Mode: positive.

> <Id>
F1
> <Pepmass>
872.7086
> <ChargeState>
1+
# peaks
[184.0729, 100] C5H15NO4P+
[615.6094, 5] C42H79O2+
[687.7326, 9]
[813.7587, 7]
//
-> Level 3: PC 42:1 | C50H98NO8P | [M+H]+. Eluted at 25.1 min.

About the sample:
Sample origin: Homo sapiens
Instrument: LTQ Orbitrap Velos
Time: 48 h post infection
Treatment: mock infection
Strain: Huh7 cell line
Material: cultured cells (lipid extract)
Method: positive ion mode lipidomics, LC-MS/MS
Study: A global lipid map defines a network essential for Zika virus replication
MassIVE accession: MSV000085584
